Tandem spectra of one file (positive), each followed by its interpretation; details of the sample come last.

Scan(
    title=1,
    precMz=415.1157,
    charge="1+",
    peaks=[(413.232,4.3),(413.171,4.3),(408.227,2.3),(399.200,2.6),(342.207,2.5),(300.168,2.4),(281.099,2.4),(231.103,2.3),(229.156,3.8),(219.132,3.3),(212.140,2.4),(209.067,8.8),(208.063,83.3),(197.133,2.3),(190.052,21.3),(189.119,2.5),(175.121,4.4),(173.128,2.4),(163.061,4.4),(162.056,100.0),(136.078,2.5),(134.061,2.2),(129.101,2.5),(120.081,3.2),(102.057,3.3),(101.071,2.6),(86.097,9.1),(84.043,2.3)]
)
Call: Ion formula C20H19N2O8+; adduct and structure open. It comes off at 2.1 min.
Annotated peaks: 162.056 C9H8NO2+

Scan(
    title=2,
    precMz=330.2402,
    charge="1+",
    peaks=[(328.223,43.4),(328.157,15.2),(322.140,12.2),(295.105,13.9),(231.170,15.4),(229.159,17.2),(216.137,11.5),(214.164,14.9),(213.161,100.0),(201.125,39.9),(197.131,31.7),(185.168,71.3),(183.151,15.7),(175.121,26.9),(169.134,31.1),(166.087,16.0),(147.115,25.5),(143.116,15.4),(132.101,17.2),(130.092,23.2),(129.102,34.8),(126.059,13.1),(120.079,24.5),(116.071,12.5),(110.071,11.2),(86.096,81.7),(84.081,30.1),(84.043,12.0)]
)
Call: C16H32N3O4+; most likely C16H31N3O4 as [M+H]+. No structure assigned. It comes off at 2.5 min.
Possible structures for C16H31N3O4 [M+H]+ (probability): Ile-Val-Val, CCC(C)C(N)C(=O)NC(C(=O)NC(C(=O)O)C(C)C)C(C)C (7%); Leu-Val-Val, CC(C)CC(N)C(=O)NC(C(=O)NC(C(=O)O)C(C)C)C(C)C (6%); not listed (87%)
Annotated peaks: 84.081 C5H10N+; 86.096 C5H12N+; 116.071 C5H10NO2+; 129.102 C6H13N2O+; 166.087 C9H12NO2+; 169.134 C9H17N2O+; 183.151 C10H19N2O+; 201.125 C9H17N2O3+; 213.161 C11H21N2O2+; 229.159 C14H19N3+•; 231.170 C11H23N2O3+ (C5H9NO lost)

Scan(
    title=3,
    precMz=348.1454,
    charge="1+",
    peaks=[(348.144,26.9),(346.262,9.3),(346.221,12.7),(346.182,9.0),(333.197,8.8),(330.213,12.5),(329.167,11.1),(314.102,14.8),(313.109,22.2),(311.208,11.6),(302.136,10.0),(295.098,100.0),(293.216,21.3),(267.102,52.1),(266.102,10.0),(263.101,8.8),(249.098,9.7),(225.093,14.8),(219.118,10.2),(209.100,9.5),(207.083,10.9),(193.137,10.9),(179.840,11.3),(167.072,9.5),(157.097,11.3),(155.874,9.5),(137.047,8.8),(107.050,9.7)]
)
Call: Ion formula C18H22NO6+; adduct and structure open. It comes off at 3.4 min.
Annotated peaks: 107.050 C7H7O+; 219.118 C17H15+; 225.093 C15H13O2+; 267.102 C17H15O3+ (CH7NO3 lost); 295.098 C18H15O4+ (2 H2O + NH3 lost); 313.109 C18H17O5+ (H2O + NH3 lost); 314.102 C17H16NO5+ (CH6O lost); 348.144 precursor

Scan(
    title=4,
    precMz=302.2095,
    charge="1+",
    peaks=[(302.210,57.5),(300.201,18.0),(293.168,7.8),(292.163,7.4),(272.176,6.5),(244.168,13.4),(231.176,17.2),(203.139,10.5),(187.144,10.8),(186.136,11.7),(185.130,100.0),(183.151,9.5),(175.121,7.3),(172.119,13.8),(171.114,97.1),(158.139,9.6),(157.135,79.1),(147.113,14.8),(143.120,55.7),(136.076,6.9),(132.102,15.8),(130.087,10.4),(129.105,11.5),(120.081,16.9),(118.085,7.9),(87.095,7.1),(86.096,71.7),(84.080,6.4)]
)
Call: C14H28N3O4+; most likely C14H27N3O4 as [M+H]+. No structure assigned. It comes off at 2.3 min.
Possible structures for C14H27N3O4 [M+H]+ (probability): Ala-Leu-Val, CC(C)CC(NC(=O)C(C)N)C(=O)NC(C(=O)O)C(C)C (17%); Ala-Ile-Val, CCC(C)C(NC(=O)C(C)N)C(=O)NC(C(=O)O)C(C)C (9%); Ala-Val-Leu, CC(C)CC(NC(=O)C(NC(=O)C(C)N)C(C)C)C(=O)O (3%); not listed (71%)
Annotated peaks: 84.080 C5H10N+; 86.096 C5H12N+; 120.081 C8H10N+; 130.087 C6H12NO2+; 132.102 C6H14NO2+; 136.076 C8H10NO+; 147.113 C6H15N2O2+; 157.135 C8H17N2O+; 171.114 C8H15N2O2+; 183.151 C10H19N2O+; 185.130 C9H17N2O2+; 187.144 C9H19N2O2+; 302.210 precursor

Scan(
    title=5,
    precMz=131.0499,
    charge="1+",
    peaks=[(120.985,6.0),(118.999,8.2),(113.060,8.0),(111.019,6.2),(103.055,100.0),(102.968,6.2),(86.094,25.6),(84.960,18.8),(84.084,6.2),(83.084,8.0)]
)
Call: Ion formula C9H7O+; adduct and structure open. It comes off at 1.2 min.
Possible structures for C9H8O2 [M+H-H2O]+ (probability): Cinnamic acid, O=C(O)C=Cc1ccccc1 (30%); not listed (70%)
Annotated peaks: 103.055 C8H7+ (CO lost)

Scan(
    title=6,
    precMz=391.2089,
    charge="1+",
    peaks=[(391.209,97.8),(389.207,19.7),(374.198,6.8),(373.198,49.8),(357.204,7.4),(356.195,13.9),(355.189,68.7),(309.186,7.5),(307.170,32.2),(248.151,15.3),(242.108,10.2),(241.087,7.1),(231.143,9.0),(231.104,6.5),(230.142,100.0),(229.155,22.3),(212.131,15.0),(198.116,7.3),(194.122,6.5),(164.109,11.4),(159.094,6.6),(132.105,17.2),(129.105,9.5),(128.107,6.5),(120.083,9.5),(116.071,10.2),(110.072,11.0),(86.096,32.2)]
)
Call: C17H31N2O8+; most likely C17H30N2O8 as [M+H]+. No structure assigned. Likely class: Carboxylic acids and derivatives. It comes off at 1.9 min.
Annotated peaks: 86.096 C5H12N+; 116.071 C5H10NO2+; 128.107 C7H14NO+; 212.131 C14H16N2+•; 229.155 C11H21N2O3+; 230.142 C14H18N2O+•; 248.151 C11H22NO5+; 355.189 C17H27N2O6+ (2 H2O lost); 373.198 C17H29N2O7+ (H2O lost)

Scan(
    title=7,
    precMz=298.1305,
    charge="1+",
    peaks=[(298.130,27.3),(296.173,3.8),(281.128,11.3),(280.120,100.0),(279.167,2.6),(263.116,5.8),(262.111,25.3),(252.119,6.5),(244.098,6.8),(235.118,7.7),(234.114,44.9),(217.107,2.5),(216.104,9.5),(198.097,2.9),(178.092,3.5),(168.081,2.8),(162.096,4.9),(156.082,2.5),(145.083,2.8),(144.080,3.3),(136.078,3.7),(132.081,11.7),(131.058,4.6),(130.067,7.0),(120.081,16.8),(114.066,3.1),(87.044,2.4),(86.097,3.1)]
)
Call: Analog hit: a known compound | O=CC(NC(Cc1ccccc1)C(=O)O)C(O)C(O)C(O)CO | [M+H]+ | delta -30.0106 | -CH2O. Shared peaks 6, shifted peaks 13. That gives C14H19NO6 ([M+H]+). The scaffold is a hypothesis. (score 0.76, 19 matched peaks). It comes off at 1.5 min.
Annotated peaks: 87.044 C4H7O2+; 120.081 C8H10N+; 132.081 C9H10N+; 156.082 C11H10N+; 168.081 C12H10N+; 198.097 C6H16NO6+; 234.114 C13H16NO3+ (CH2O2 + H2O lost); 244.098 C14H14NO3+ (3 H2O lost); 280.120 C14H18NO5+ (H2O lost); 298.130 precursor

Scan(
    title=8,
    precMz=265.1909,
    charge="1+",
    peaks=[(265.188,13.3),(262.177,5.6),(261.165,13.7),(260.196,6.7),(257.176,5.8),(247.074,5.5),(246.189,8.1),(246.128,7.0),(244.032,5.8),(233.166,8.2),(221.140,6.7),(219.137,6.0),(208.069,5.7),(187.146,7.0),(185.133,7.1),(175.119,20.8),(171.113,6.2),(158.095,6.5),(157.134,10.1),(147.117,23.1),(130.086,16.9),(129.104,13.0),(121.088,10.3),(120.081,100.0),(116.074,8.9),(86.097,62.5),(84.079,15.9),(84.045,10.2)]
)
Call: Ion formula C15H25N2O2+; adduct and structure open. It comes off at 2.0 min.
Annotated peaks: 84.045 C4H6NO+; 86.097 C5H12N+; 120.081 C8H10N+; 121.088 C8H11N+•; 130.086 C6H12NO2+; 147.117 C11H15+; 157.134 C8H17N2O+; 171.113 C8H15N2O2+ (C7H10 lost); 185.133 C14H17+ (CH8N2O2 lost); 233.166 C14H21N2O+ (CH4O lost)

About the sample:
Species: Mus musculus
Instrument: maXis
Preparation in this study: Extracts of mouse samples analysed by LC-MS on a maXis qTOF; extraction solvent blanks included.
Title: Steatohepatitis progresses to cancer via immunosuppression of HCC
